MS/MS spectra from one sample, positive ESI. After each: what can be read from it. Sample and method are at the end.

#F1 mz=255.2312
85.1027 [97] C6H13+ loss of C10H18O2
93.0728 [109]
97.0995 [196] C7H13+ loss of C9H18O2
109.1013 [121] C8H13+ loss of C8H18O2
111.1191 [81]
121.1010 [159] C9H13+ loss of C7H18O2
123.1128 [89]
125.0961 [143] C8H13O+ loss of C8H18O
127.1507 [75]
129.0909 [195] C7H13O2+ loss of C9H18
135.1143 [107]
137.1292 [74]
139.1127 [207] C9H15O+ loss of C7H16O
143.1007 [147]
149.1337 [152]
153.1309 [114]
157.1180 [67]
163.1398 [140]
167.1413 [182] C11H19O+ loss of C5H12O
171.1359 [85]
181.1596 [132] C12H21O+ loss of C4H10O
185.1486 [106]
199.1677 [145] C12H23O2+ loss of C4H8
219.2104 [596] C16H27+ loss of 2 H2O
220.2093 [117]
237.2207 [999] C16H29O+ loss of H2O
238.2239 [72]
255.2312 [483] C16H31O2+ precursor
Composition C16H31O2+; not identified further. Estimated probability 1.00. Retention 343 s.
Ranked candidates for C16H30O2 [M+H]+: 5-hexadecanolide, CCCCCCCCCCCC1CCCC(=O)O1, p=0.14; other, p=0.86

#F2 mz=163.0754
105.0049 [128]
105.0337 [825] C7H5O+ loss of C3H6O
106.0151 [82]
106.0420 [116]
107.0231 [86]
163.0738 [999] C10H11O2+ precursor
Composition C10H11O2+; not identified further. Estimated probability 1.00. Retention 349 s.
Ranked candidates: Allyl benzoate, C=CCOC(=O)c1ccccc1 as [M+H]+, p=0.38; Benzoylacetone, CC(=O)CC(=O)c1ccccc1 as [M+H]+, p=0.11; 3-hydroxypropyl benzoate, O=C(OCCCO)c1ccccc1 as [M+H-H2O]+, p=0.06; other, p=0.45

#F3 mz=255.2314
97.0607 [150]
97.0983 [193]
101.1000 [85]
107.0858 [93] C8H11+ loss of C8H20O2
109.1067 [143]
111.0407 [77]
113.1326 [77] C8H17+ loss of C8H14O2
121.1015 [83] C9H13+ loss of C7H18O2
125.1410 [99]
136.1228 [110]
137.1327 [77] C10H17+ loss of C6H14O2
139.1489 [112] C10H19+ loss of C6H12O2
149.1338 [178]
150.1234 [90]
153.1287 [126] C10H17O+ loss of C6H14O
157.1210 [226] C9H17O2+ loss of C7H14
168.1480 [77]
171.1314 [160]
181.1479 [204]
185.1522 [135] C11H21O2+ loss of C5H10
186.1566 [90]
195.1696 [83]
195.2157 [109]
219.2095 [735] C16H27+ loss of 2 H2O
237.2217 [999] C16H29O+ loss of H2O
239.1370 [141]
239.1961 [92]
255.2296 [724] C16H31O2+ precursor
Composition C16H31O2+; not identified further. Estimated probability 0.99. Retention 362 s.

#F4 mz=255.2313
95.0846 [145] C7H11+ loss of C9H20O2
97.0665 [165] C6H9O+ loss of C10H22O
97.1008 [158] C7H13+ loss of C9H18O2
109.0985 [118]
111.0783 [69]
111.1194 [75]
121.1014 [198] C9H13+ loss of C7H18O2
135.1158 [196] C10H15+ loss of C6H16O2
137.1380 [72]
139.1116 [281] C9H15O+ loss of C7H16O
141.1620 [75]
153.1152 [93]
157.1133 [97]
163.1450 [125]
167.1404 [174]
171.1372 [165] C10H19O2+ loss of C6H12
171.1786 [72]
177.1580 [161]
181.1629 [113]
185.1469 [94]
185.1609 [76]
199.1621 [110]
219.2094 [843] C16H27+ loss of 2 H2O
220.2185 [227]
237.1885 [173]
237.2201 [999] C16H29O+ loss of H2O
238.2298 [231]
255.2316 [415] C16H31O2+ precursor
Composition C16H31O2+; not identified further. Estimated probability 0.99. Retention 345 s.

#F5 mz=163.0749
105.0329 [331] C7H5O+ loss of C3H6O
106.0392 [16]
163.0746 [999] C10H11O2+ precursor
Composition C10H11O2+; not identified further. May be an in-source fragment. Estimated probability 0.92. Retention 357 s.

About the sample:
Species: Homo sapiens
Instrument: maXis
Material: skin swab
Extract: 80% methanol
Clinical group: deceased
Treatment: decomposition of donor body outdoors
Method: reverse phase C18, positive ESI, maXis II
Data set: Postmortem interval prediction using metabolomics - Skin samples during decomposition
